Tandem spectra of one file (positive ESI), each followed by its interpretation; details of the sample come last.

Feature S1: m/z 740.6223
177.1123	16
133.0857	42
89.0599	100
87.0443	7	C4H7O2+
85.1013	14	C6H13+
73.0651	5	C4H9O+
71.0859	26	C5H11+
64.9777	5
59.0496	6	C3H7O+
57.0704	18	C4H9+
-> Ion C40H86NO10+, likely [M+NH4]+ of C40H82O10; structure open. RT 6.6 min.
Ranked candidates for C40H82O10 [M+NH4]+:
CCCCCCCCCCCCCCCCCCCCCCOCCOCCOCCOCCOCCOCCOCCOCCOCCO (in silico): 16%
something else: 84%

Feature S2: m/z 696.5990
177.1124	7
133.0860	57
97.1010	7	C7H13+
89.0598	100
87.0441	6	C4H7O2+
85.1013	15	C6H13+
71.0857	27	C5H11+
64.9778	6
59.0496	6	C3H7O+
57.0704	24	C4H9+
-> Ion C38H82NO9+, likely [M+NH4]+ of C38H78O9; structure open. Class: Organooxygen compounds. RT 6.6 min.
Ranked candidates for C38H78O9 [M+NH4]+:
CCCCCCCCCCCCCCCCCCCCCCOCCOCCOCCOCCOCCOCCOCCOCCO (in silico): 18%
something else: 82%

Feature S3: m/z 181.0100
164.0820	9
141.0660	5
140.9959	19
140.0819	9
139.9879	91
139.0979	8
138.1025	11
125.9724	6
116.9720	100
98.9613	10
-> No confident match or formula. RT 6.7 min.

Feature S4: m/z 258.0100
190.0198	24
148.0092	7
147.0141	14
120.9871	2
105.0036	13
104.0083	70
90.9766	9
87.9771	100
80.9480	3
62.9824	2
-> No annotation. RT 6.7 min.

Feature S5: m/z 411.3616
411.3622	100	C29H47O+ precursor
275.2730	8	C20H35+
163.1478	12	C12H19+
161.0964	11	C11H13O+
135.1164	8	C10H15+
109.1013	8	C8H13+
95.0855	12	C7H11+
81.0701	19	C6H9+
71.0857	7	C5H11+
57.0704	8	C4H9+
-> Ion C29H47O+, likely [M+H]+ of C29H46O; structure open. Class: Steroids and steroid derivatives. RT 6.7 min.
Ranked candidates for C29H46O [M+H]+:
Stigmasta-4,6-dien-3-one, CCC(CCC(C)C1CCC2C3C=CC4=CC(=O)CCC4(C)C3CCC12C)C(C)C: 28%
Stigmasta-3,5-dien-7-one, CCC(CCC(C)C1CCC2C3C(=O)C=C4C=CCCC4(C)C3CCC12C)C(C)C: 8%
2,4-Methylene cholesterol, C=C1CC2(C)C(=CCC3C2CCC2(C)C(C(C)CCCC(C)C)CCC32)C(=C)C1O: 3%
something else: 61%

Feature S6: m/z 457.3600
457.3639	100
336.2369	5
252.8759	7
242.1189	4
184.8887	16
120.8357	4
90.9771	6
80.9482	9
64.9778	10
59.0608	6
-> Unknown. RT 6.7 min.

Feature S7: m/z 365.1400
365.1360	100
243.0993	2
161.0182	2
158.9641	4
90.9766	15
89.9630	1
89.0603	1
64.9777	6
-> Not annotated. RT 6.8 min.

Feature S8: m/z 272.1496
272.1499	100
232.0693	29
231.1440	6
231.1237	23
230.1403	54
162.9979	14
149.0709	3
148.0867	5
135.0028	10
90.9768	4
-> Unknown. RT 6.8 min.

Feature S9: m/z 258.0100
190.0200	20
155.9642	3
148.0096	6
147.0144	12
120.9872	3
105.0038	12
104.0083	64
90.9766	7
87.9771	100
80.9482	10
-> Not annotated. RT 6.8 min.

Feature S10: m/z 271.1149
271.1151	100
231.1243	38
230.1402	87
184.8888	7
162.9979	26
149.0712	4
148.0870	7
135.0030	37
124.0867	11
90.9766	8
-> Unassigned. RT 6.8 min.

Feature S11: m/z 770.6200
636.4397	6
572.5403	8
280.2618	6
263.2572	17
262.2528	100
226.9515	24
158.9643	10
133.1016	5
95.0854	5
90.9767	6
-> Unassigned. RT 6.9 min.

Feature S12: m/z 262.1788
262.1799	100	C16H24NO2+ precursor
245.1525	2	C16H21O2+
214.1167	1
206.1177	2	C12H16NO2+
204.0754	2
189.0913	7	C12H13O2+
90.9766	3
59.0609	3
58.0656	27	C3H8N+
57.0703	6	C4H9+
-> Ion formula C16H24NO2+; adduct and structure open. RT 6.9 min.

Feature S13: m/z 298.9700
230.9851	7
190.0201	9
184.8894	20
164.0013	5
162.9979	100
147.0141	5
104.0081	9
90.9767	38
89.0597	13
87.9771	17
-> No confident match or formula. RT 6.9 min.

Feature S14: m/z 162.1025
162.1026	100	C9H12N3+ precursor
140.0819	6
136.0868	3	C7H10N3+
123.0793	4
122.0842	3	C7H10N2+•
122.0713	14	C6H8N3+
121.0759	5	C7H9N2+
121.0160	3
105.0336	11
90.9768	8
-> Ion formula C9H12N3+; adduct and structure open. RT 7.0 min.

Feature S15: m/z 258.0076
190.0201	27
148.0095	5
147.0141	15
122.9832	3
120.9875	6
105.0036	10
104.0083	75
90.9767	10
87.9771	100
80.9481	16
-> Unknown. RT 7.0 min.

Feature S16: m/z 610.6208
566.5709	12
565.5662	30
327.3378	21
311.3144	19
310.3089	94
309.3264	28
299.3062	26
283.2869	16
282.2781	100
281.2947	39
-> Unassigned. RT 7.0 min.

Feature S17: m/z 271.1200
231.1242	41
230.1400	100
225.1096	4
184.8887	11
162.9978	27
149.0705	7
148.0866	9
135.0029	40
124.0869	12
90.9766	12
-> Unknown. RT 7.0 min.

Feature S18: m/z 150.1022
150.1024	100	C8H12N3+ precursor
134.0710	7	C7H8N3+
133.0760	18	C8H9N2+
123.0914	5
110.0840	20
110.0602	8
109.0760	30	C6H9N2+
105.0335	5
91.0542	5	C7H7+
68.0498	6	C4H6N+
-> Ion formula C8H12N3+; adduct and structure open. RT 7.1 min.

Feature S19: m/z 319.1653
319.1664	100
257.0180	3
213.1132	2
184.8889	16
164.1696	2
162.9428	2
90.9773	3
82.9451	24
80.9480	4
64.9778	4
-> Not annotated. RT 7.1 min.

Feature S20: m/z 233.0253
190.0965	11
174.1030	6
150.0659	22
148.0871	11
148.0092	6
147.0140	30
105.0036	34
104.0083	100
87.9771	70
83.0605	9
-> Unassigned. RT 7.2 min.

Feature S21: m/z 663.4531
607.3914	29	C38H56O4P+
552.3313	20
551.3284	40	C34H48O4P+
496.2694	35
495.2656	100	C30H40O4P+
439.2036	63	C26H32O4P+
383.1411	41	C22H24O4P+
327.0782	24	C18H16O4P+
59.0496	20
57.0704	27
-> C42H63O4P, [M+H]+: Tris(2,4-di-tert-butylphenyl)phosphate or an isomer (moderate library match). C(C)(C)(C)c1cc(C(C)(C)C)ccc1OP(=O)(Oc1ccc(C(C)(C)C)cc1C(C)(C)C)Oc1ccc(C(C)(C)C)cc1C(C)(C)C. Belongs to Organic phosphoric acids and derivatives. RT 7.2 min.

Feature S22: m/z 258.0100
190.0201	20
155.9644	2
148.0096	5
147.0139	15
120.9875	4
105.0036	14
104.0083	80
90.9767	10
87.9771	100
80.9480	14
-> Not annotated. RT 7.2 min.

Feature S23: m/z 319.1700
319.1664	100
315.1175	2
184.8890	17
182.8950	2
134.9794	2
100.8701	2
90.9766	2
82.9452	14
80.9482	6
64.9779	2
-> Not annotated. RT 7.3 min.

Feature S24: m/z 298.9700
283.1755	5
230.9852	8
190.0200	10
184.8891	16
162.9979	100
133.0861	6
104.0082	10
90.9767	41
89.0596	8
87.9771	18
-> Unknown. RT 7.4 min.

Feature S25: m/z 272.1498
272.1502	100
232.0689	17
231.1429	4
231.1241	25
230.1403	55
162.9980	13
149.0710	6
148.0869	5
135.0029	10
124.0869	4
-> No confident match or formula. RT 7.4 min.

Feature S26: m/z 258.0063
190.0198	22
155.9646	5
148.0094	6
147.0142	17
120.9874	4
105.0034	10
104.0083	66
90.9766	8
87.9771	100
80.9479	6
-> Unassigned. RT 7.4 min.

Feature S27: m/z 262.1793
262.1799	100	C16H24NO2+ precursor
246.1553	1
245.1527	2	C16H21O2+
220.1698	1	C14H22NO+
189.0906	5	C12H13O2+
90.9768	2
64.9778	1
59.0609	2
58.0656	25	C3H8N+
57.0704	7	C4H9+
-> Ion formula C16H24NO2+; adduct and structure open. RT 7.4 min.

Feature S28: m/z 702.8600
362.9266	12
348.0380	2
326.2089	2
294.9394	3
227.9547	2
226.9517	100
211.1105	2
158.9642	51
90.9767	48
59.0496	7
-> No confident match or formula. RT 7.4 min.

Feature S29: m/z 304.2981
304.2994	100	C21H38N+ precursor
212.2375	32	C14H30N+
170.0302	18
113.0597	10
101.0709	15
91.0543	49	C7H7+
87.9771	8
64.9778	11
59.0609	5
58.0656	17	C3H8N+
-> [M]+ of C21H38N: Benzododecinium, CCCCCCCCCCCC[N+](C)(C)Cc1ccccc1, or an isomer much like it. RT 7.5 min.
Ranked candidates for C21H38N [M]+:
Benzododecinium, CCCCCCCCCCCC[N+](C)(C)Cc1ccccc1: 95%
something else: 5%

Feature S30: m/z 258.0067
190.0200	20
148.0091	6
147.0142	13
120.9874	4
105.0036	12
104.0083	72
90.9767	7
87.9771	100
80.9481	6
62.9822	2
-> Unassigned. RT 7.6 min.

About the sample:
Species: Homo sapiens
MS platform: Q Exactive
Extract: ethanol-water (9:1)
Material: arm skin swab
Time: day 8
Method: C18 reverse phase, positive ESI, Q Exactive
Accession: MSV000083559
